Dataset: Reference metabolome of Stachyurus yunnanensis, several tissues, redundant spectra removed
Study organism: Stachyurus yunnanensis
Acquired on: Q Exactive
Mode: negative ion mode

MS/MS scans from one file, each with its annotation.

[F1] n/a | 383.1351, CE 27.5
strong (>30%): 383.1352 [C18H23O9- precursor] 219.1027 [C13H15O3-] 190.0637 [C11H10O3-•] 87.0088 [C3H3O3-] 351.1088 [C17H19O8- (loss of CH4O)] 201.0922 [C13H13O2-] 365.1242 [C18H21O8- (loss of H2O)]
medium (5-30%): 175.0764 [C11H11O2-] 229.0871 [C14H13O3-] 273.0773 [C15H13O5-]
Annotation: Composition C18H23O9-; not identified further.

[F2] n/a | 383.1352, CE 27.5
strong (>30%): 383.1351 [C18H23O9- precursor] 121.0297 [C7H5O2-] 147.0454 [C9H7O2-]
medium (5-30%): 87.0089 [C3H3O3-] 163.0403 [C9H7O3-] 107.0504 [C7H7O-] 112.0532 323.1142 [C16H19O7- (loss of C2H4O2)] 122.0380 [C7H6O2-•] 97.0660 [C6H9O-]
Annotation: Composition C18H23O9-; not identified further.

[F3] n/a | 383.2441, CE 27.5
strong (>30%): 309.2074 [C18H29O4- (loss of C3H6O2)] 291.1968 [C18H27O3- (loss of C3H8O3)]
medium (5-30%): 310.2107
weak (<5%): 292.2002 247.2071 [C17H27O-] 383.2422 [C21H35O6- precursor]
Annotation: Composition C21H35O6-; not identified further.

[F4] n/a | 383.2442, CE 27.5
strong (>30%): 309.2075 [C18H29O4- (loss of C3H6O2)] 291.1969 [C18H27O3- (loss of C3H8O3)]
medium (5-30%): 310.2108 383.2423 [C21H35O6- precursor]
Annotation: Composition C21H35O6-; not identified further. Likely class: Fatty Acyls.

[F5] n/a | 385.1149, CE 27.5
strong (>30%): 267.0722 [C9H15O9-] 385.1160 [C17H21O10- precursor] 113.0246 [C5H5O3-]
medium (5-30%): 85.0296 [C4H5O2-] 71.0139 [C3H3O2-] 59.0138 [C2H3O2-] 96.9602 91.0554 [C7H7-] 75.0088 [C2H3O3-] 87.0089 [C3H3O3-]
Annotation: Ion C17H21O10-, likely [M-H]- of C17H22O10; structure open. Likely class: Organooxygen compounds.
Structure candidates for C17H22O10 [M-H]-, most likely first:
O=C(Cc1ccccc1)OCC(O)COC1OC(C(=O)O)C(O)C(O)C1O (in silico), p=0.12
O=C(Cc1ccccc1)OCC(CO)OC1OC(C(=O)O)C(O)C(O)C1O (in silico), p=0.03
none of these, p=0.85

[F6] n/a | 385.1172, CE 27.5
strong (>30%): 385.1173 [C14H25O10S- precursor] 96.9602 [HO4S-]
medium (5-30%): 153.0923 [C9H13O2-] 59.0139 [C2H3O2-] 71.0139 [C3H3O2-] 79.9574 367.1035 72.9932 [C2HO3-] 101.0245 [C4H5O3-] 241.0024 [C6H9O8S-]
Annotation: Ion C14H25O10S-, likely [M-H]- of C14H26O10S; structure open.

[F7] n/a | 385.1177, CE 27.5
strong (>30%): 96.9602 [HO4S-] 385.1177 [C14H25O10S- precursor]
medium (5-30%): 79.9574 87.0088 [C3H3O3-] 241.0028 [C6H9O8S-] 80.9653 [HO3S-]
weak (<5%): 138.9709 [C2H3O5S-]
Annotation: Ion C14H25O10S-, likely [M-H]- of C14H26O10S; structure open.

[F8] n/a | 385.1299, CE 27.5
strong (>30%): 385.1295 [C21H21O7- precursor] 175.0403 [C10H7O3-] 176.0481 [C10H8O3-•] 219.0663 [C12H11O4-] 190.0635 [C11H10O3-•]
medium (5-30%): 222.0535 [C11H10O5-•] 204.0425 [C11H8O4-•] 147.0455 [C9H7O2-] 218.0584 [C12H10O4-•] 208.0370 [C10H8O5-•]
Annotation: Composition C21H21O7-; not identified further.

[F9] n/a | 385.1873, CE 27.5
strong (>30%): 59.0139 [C2H3O2-] 89.0245 [C3H5O3-] 71.0139 [C3H3O2-] 205.1235 [C13H17O2-] 101.0245 [C4H5O3-]
medium (5-30%): 119.0352 [C4H7O4-] 113.0247 [C5H5O3-] 85.0295 [C4H5O2-] 179.0562 [C6H11O6-]
weak (<5%): 99.0452 [C5H7O2-]
Annotation: Ion C19H29O8-, likely [M-H]- of C19H30O8; structure open.

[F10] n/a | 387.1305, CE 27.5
strong (>30%): 225.0769 [C11H13O5-] 210.0536 [C10H10O5-•] 195.0299 [C9H7O5-] 209.0460 [C10H9O5-]
medium (5-30%): 151.0402 [C8H7O3-] 224.0693 [C11H12O5-•] 125.0245 [C6H5O3-] 169.0147 [C7H5O5-] 177.0194 [C9H5O4-] 123.0090
Annotation: Ion C17H23O10-, likely [M-H]- of C17H24O10; structure open. Likely class: Organooxygen compounds.

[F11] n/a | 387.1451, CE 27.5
strong (>30%): 177.0558 [C10H9O3-] 203.0715 [C12H11O3-] 221.0820 [C12H13O4-] 178.0635 [C10H10O3-•] 191.0715 [C11H11O3-]
medium (5-30%): 387.1457 [C21H23O7- precursor] 160.0530 [C10H8O2-•] 369.1344 [C21H21O6- (loss of H2O)] 153.0559 [C8H9O3-] 192.0791 [C11H12O3-•]
Annotation: Ion C21H23O7-, likely [M-H]- of C21H24O7; structure open.

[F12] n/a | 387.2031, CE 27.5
strong (>30%): 59.0138 [C2H3O2-]
medium (5-30%): 71.0139 [C3H3O2-] 101.0245 [C4H5O3-] 73.0296 [C3H5O2-] 85.0296 [C4H5O2-] 161.0458 [C6H9O5-] 113.0246 [C5H5O3-] 241.0509
weak (<5%): 345.1917 [C17H29O7- (loss of C2H2O)] 219.0879 [C9H15O6-]
Annotation: Ion C19H31O8-, likely [M-H]- of C19H32O8; structure open.
